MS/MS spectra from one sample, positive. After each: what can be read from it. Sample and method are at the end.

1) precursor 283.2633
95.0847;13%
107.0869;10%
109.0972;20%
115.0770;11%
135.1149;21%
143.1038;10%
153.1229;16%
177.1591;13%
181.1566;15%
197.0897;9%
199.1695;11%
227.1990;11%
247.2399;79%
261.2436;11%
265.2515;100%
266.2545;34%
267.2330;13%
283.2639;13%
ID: Ion formula C18H35O2+; adduct and structure open. It comes off at 6.5 min.
Fragment ions: 95.0847 C7H11+ (C11H24O2 lost) | 199.1695 C12H23O2+ (C6H12 lost) | 227.1990 C14H27O2+ (C4H8 lost) | 247.2399 C18H31+ (2 H2O lost) | 265.2515 C18H33O+ (H2O lost) | 267.2330 C17H31O2+ (CH4 lost) | 283.2639 C18H35O2+ (precursor)

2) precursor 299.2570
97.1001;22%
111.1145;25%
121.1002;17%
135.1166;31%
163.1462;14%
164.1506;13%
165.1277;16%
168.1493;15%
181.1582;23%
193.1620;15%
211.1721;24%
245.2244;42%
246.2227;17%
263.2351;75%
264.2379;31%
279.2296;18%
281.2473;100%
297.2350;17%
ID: Ion formula C18H35O3+; adduct and structure open. It comes off at 6.5 min.
Fragment ions: 97.1001 C7H13+ | 121.1002 C9H13+ (C9H22O3 lost) | 135.1166 C10H15+ (C8H20O3 lost) | 181.1582 C12H21O+ (C6H14O2 lost) | 245.2244 C18H29+ (3 H2O lost) | 263.2351 C18H31O+ (2 H2O lost) | 281.2473 C18H33O2+ (H2O lost)

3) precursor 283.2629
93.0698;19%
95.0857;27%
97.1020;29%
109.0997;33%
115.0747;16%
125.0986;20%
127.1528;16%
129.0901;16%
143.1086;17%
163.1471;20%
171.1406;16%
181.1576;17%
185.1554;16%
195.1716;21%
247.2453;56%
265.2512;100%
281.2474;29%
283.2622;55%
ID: Ion formula C18H35O2+; adduct and structure open. It comes off at 6.5 min.
Fragment ions: 93.0698 C7H9+ (C11H26O2 lost) | 95.0857 C7H11+ (C11H24O2 lost) | 97.1020 C7H13+ (C11H22O2 lost) | 109.0997 C8H13+ (C10H22O2 lost) | 115.0747 C6H11O2+ (C12H24 lost) | 129.0901 C7H13O2+ (C11H22 lost) | 181.1576 C12H21O+ (C6H14O lost) | 265.2512 C18H33O+ (H2O lost) | 283.2622 C18H35O2+ (precursor)

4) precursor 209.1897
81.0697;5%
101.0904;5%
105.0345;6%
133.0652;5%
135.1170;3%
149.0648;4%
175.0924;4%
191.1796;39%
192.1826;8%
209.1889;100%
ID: C14H25O+; most likely C14H24O as [M+H]+. No structure assigned. It comes off at 6.5 min.
Fragment ions: 81.0697 C6H9+ (C8H16O lost) | 135.1170 C10H15+ (C4H10O lost) | 191.1796 C14H23+ (H2O lost) | 209.1889 C14H25O+ (precursor)

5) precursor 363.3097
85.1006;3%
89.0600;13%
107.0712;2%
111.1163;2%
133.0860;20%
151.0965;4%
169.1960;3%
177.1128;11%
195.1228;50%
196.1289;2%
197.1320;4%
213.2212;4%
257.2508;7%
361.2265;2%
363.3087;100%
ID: C20H42O5, [M+H]+: 3,6,9,12-Tetraoxatetracosan-1-ol or an isomer (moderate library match). CCCCCCCCCCCCOCCOCCOCCOCCO Chain isomers are possible. It comes off at 6.7 min.
Fragment ions: 151.0965 C6H15O4+ | 169.1960 C12H25+ (C8H18O5 lost) | 195.1228 C8H19O5+ (C12H24 lost) | 213.2212 C14H29O+ (C6H14O4 lost) | 363.3087 C20H43O5+ (precursor)

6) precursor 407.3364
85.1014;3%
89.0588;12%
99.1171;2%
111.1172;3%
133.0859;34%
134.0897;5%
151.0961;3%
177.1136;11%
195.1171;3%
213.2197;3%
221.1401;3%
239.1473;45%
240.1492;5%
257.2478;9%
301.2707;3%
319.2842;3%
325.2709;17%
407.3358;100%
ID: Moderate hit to Laureth-5, CCCCCCCCCCCCOCCOCCOCCOCCOCCO; C22H46O6 as [M+H]+. The formula is firmer than the structure. Chain isomers are possible. Class: Organooxygen compounds. It comes off at 6.7 min.
Fragment ions: 85.1014 C6H13+ | 99.1171 C7H15+ | 111.1172 C8H15+ | 151.0961 C6H15O4+ | 239.1473 C10H23O6+ (C12H24 lost) | 407.3358 C22H47O6+ (precursor)

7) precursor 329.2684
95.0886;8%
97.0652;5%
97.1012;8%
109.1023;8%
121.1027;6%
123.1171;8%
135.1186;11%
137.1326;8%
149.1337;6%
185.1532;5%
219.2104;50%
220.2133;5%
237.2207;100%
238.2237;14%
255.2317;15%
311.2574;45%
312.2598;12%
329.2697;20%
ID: Ion formula C19H37O4+; adduct and structure open. It comes off at 6.7 min.
Fragment ions: 97.0652 C6H9O+ | 97.1012 C7H13+ | 109.1023 C8H13+ | 123.1171 C9H15+ | 137.1326 C10H17+ (C9H20O4 lost) | 185.1532 C11H21O2+ (C8H16O2 lost) | 219.2104 C16H27+ (C3H10O4 lost) | 237.2207 C16H29O+ (C3H8O3 lost) | 255.2317 C16H31O2+ (C3H6O2 lost) | 311.2574 C19H35O3+ (H2O lost) | 329.2697 C19H37O4+ (precursor)

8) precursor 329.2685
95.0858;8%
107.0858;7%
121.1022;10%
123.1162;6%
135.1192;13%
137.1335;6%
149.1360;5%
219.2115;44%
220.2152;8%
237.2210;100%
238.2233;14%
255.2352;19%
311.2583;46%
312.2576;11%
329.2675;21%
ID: Ion formula C19H37O4+; adduct and structure open. It comes off at 6.7 min.
Fragment ions: 95.0858 C7H11+ | 107.0858 C8H11+ | 121.1022 C9H13+ | 123.1162 C9H15+ | 137.1335 C10H17+ (C9H20O4 lost) | 219.2115 C16H27+ (C3H10O4 lost) | 237.2210 C16H29O+ (C3H8O3 lost) | 311.2583 C19H35O3+ (H2O lost) | 329.2675 C19H37O4+ (precursor)

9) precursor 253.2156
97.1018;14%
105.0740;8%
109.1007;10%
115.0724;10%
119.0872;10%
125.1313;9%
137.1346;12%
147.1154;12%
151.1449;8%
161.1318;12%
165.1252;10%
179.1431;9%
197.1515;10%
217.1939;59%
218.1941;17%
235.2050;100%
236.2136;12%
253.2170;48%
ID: Ion formula C16H29O2+; adduct and structure open. It comes off at 6.8 min.
Fragment ions: 97.1018 C7H13+ (C9H16O2 lost) | 109.1007 C8H13+ (C8H16O2 lost) | 125.1313 C9H17+ (C7H12O2 lost) | 179.1431 C12H19O+ (C4H10O lost) | 217.1939 C16H25+ (2 H2O lost) | 235.2050 C16H27O+ (H2O lost) | 253.2170 C16H29O2+ (precursor)

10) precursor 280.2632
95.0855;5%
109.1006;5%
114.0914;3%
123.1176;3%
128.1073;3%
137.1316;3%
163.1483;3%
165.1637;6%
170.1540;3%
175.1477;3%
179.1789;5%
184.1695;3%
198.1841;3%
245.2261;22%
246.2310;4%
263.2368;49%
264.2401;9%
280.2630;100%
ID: Ion formula C18H34NO+; adduct and structure open. It comes off at 6.8 min.
Fragment ions: 95.0855 C7H11+ (C11H23NO lost) | 109.1006 C8H13+ (C10H21NO lost) | 114.0914 C6H12NO+ (C12H22 lost) | 123.1176 C9H15+ (C9H19NO lost) | 128.1073 C7H14NO+ (C11H20 lost) | 137.1316 C10H17+ (C8H17NO lost) | 163.1483 C12H19+ (C6H15NO lost) | 165.1637 C12H21+ (C6H13NO lost) | 170.1540 C10H20NO+ (C8H14 lost) | 179.1789 C13H23+ (C5H11NO lost) | 184.1695 C11H22NO+ (C7H12 lost) | 198.1841 C12H24NO+ (C6H10 lost) | 245.2261 C18H29+ (H2O + NH3 lost) | 263.2368 C18H31O+ (NH3 lost) | 280.2630 C18H34NO+ (precursor)

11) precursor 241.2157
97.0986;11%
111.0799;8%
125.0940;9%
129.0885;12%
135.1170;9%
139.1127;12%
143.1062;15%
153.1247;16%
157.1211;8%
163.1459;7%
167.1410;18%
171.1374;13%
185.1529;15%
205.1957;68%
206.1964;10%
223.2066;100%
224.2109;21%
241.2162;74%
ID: C15H29O2+; most likely C15H28O2 as [M+H]+. No structure assigned. It comes off at 6.8 min.
Fragment ions: 111.0799 C7H11O+ (C8H18O lost) | 139.1127 C9H15O+ (C6H14O lost) | 143.1062 C8H15O2+ (C7H14 lost) | 157.1211 C9H17O2+ (C6H12 lost) | 171.1374 C10H19O2+ (C5H10 lost) | 185.1529 C11H21O2+ (C4H8 lost) | 205.1957 C15H25+ (2 H2O lost) | 223.2066 C15H27O+ (H2O lost) | 241.2162 C15H29O2+ (precursor)

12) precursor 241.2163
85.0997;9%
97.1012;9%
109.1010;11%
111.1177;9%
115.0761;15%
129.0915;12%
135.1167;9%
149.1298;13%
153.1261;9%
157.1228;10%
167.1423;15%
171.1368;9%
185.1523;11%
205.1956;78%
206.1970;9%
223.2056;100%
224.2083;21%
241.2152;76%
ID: C15H29O2+; most likely C15H28O2 as [M+H]+. No structure assigned. It comes off at 6.9 min.
Fragment ions: 97.1012 C7H13+ (C8H16O2 lost) | 109.1010 C8H13+ (C7H16O2 lost) | 111.1177 C8H15+ (C7H14O2 lost) | 115.0761 C6H11O2+ (C9H18 lost) | 129.0915 C7H13O2+ (C8H16 lost) | 153.1261 C10H17O+ (C5H12O lost) | 157.1228 C9H17O2+ (C6H12 lost) | 167.1423 C11H19O+ (C4H10O lost) | 171.1368 C10H19O2+ (C5H10 lost) | 185.1523 C11H21O2+ (C4H8 lost) | 205.1956 C15H25+ (2 H2O lost) | 223.2056 C15H27O+ (H2O lost) | 241.2152 C15H29O2+ (precursor)

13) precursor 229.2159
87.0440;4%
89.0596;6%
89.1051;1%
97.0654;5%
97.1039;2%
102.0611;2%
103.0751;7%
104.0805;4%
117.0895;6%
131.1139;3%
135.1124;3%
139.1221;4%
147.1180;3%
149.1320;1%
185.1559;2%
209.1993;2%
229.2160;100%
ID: Ion formula C14H29O2+; adduct and structure open. It comes off at 7.0 min.
Fragment ions: 87.0440 C4H7O2+ (C10H22 lost) | 97.0654 C6H9O+ (C8H20O lost) | 103.0751 C5H11O2+ (C9H18 lost) | 117.0895 C6H13O2+ (C8H16 lost) | 149.1320 C11H17+ (C3H12O2 lost) | 229.2160 C14H29O2+ (precursor)

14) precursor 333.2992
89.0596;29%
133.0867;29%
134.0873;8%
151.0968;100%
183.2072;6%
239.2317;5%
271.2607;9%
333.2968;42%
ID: C19H41O4+; most likely C19H40O4 as [M+H]+. No structure assigned. Class: Organooxygen compounds. It comes off at 7.1 min.
Ranked candidates for C19H40O4 [M+H]+: 2-[2-(2-tridecoxyethoxy)ethoxy]ethanol, CCCCCCCCCCCCCOCCOCCOCCO: 0.51 | 2-[2-[2-(11-methyldodecoxy)ethoxy]ethoxy]ethanol, CC(C)CCCCCCCCCCOCCOCCOCCO: 0.05 | not listed: 0.44
Fragment ions: 151.0968 C6H15O4+ (C13H26 lost) | 271.2607 C17H35O2+ (C2H6O2 lost) | 333.2968 C19H41O4+ (precursor)

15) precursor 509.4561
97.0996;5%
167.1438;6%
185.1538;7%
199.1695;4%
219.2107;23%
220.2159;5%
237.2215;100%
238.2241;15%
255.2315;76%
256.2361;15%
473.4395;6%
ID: Ion formula C32H61O4+; adduct and structure open. It comes off at 7.2 min.
Fragment ions: 167.1438 C11H19O+ | 185.1538 C11H21O2+ | 199.1695 C12H23O2+ | 219.2107 C16H27+ | 237.2215 C16H29O+ | 255.2315 C16H31O2+

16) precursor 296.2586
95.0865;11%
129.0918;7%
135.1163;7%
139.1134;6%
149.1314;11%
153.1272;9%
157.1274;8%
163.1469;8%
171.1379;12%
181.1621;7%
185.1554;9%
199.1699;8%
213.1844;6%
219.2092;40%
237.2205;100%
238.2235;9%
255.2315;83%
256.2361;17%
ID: Ion formula C18H34NO2+; adduct and structure open. Another ion of the same compound would help confirm this. It comes off at 7.2 min.
Fragment ions: 95.0865 C7H11+ | 129.0918 C7H13O2+ (C11H21N lost) | 135.1163 C10H15+ (C8H19NO2 lost) | 149.1314 C11H17+ (C7H17NO2 lost) | 153.1272 C10H17O+ (C8H17NO lost) | 163.1469 C12H19+ (C6H15NO2 lost) | 171.1379 C10H19O2+ (C8H15N lost) | 199.1699 C12H23O2+ (C6H11N lost) | 213.1844 C13H25O2+ (C5H9N lost) | 219.2092 C16H27+ (C2H7NO2 lost) | 237.2205 C16H29O+ (C2H5NO lost) | 255.2315 C16H31O2+ (C2H3N lost)

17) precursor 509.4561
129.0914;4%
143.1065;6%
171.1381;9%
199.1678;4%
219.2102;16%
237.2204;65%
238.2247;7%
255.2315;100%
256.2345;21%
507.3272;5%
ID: Ion formula C32H61O4+; adduct and structure open. It comes off at 7.2 min.
Fragment ions: 129.0914 C7H13O2+ | 143.1065 C8H15O2+ | 171.1381 C10H19O2+ | 199.1678 C12H23O2+ | 219.2102 C16H27+ | 237.2204 C16H29O+ | 255.2315 C16H31O2+

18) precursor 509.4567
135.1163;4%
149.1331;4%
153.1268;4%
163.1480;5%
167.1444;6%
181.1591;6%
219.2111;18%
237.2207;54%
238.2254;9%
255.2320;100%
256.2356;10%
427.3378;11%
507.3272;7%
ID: Ion formula C32H61O4+; adduct and structure open. It comes off at 7.2 min.
Fragment ions: 135.1163 C10H15+ | 149.1331 C11H17+ | 153.1268 C10H17O+ | 163.1480 C12H19+ | 181.1591 C12H21O+ | 219.2111 C16H27+ | 237.2207 C16H29O+ | 255.2320 C16H31O2+

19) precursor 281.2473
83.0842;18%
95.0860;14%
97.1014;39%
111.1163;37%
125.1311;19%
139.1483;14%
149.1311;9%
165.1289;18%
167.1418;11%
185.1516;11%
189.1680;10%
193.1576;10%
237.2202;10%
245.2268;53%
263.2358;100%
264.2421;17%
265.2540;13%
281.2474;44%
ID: Ion formula C18H33O2+; adduct and structure open. Class: Fatty Acyls. It comes off at 7.4 min.
Fragment ions: 83.0842 C6H11+ (C12H22O2 lost) | 95.0860 C7H11+ (C11H22O2 lost) | 97.1014 C7H13+ (C11H20O2 lost) | 111.1163 C8H15+ (C10H18O2 lost) | 125.1311 C9H17+ (C9H16O2 lost) | 139.1483 C10H19+ (C8H14O2 lost) | 149.1311 C11H17+ (C7H16O2 lost) | 167.1418 C11H19O+ (C7H14O lost) | 193.1576 C13H21O+ (C5H12O lost) | 237.2202 C16H29O+ (C2H4O lost) | 245.2268 C18H29+ (2 H2O lost) | 263.2358 C18H31O+ (H2O lost) | 281.2474 C18H33O2+ (precursor)

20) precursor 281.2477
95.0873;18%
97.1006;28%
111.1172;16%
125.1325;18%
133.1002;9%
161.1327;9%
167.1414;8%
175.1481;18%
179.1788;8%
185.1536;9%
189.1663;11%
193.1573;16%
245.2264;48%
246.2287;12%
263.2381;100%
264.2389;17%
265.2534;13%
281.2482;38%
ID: Ion formula C18H33O2+; adduct and structure open. It comes off at 7.4 min.
Fragment ions: 97.1006 C7H13+ (C11H20O2 lost) | 111.1172 C8H15+ (C10H18O2 lost) | 125.1325 C9H17+ (C9H16O2 lost) | 133.1002 C10H13+ (C8H20O2 lost) | 167.1414 C11H19O+ (C7H14O lost) | 179.1788 C13H23+ (C5H10O2 lost) | 185.1536 C11H21O2+ (C7H12 lost) | 193.1573 C13H21O+ (C5H12O lost) | 245.2264 C18H29+ (2 H2O lost) | 263.2381 C18H31O+ (H2O lost) | 281.2482 C18H33O2+ (precursor)

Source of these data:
Sample origin: Homo sapiens
MS platform: maXis
Preparation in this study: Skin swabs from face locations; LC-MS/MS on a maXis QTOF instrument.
Run details: material: facial skin swab; treatment: Colgate facial cleanser; time: day 14, 88 hours after use
Project: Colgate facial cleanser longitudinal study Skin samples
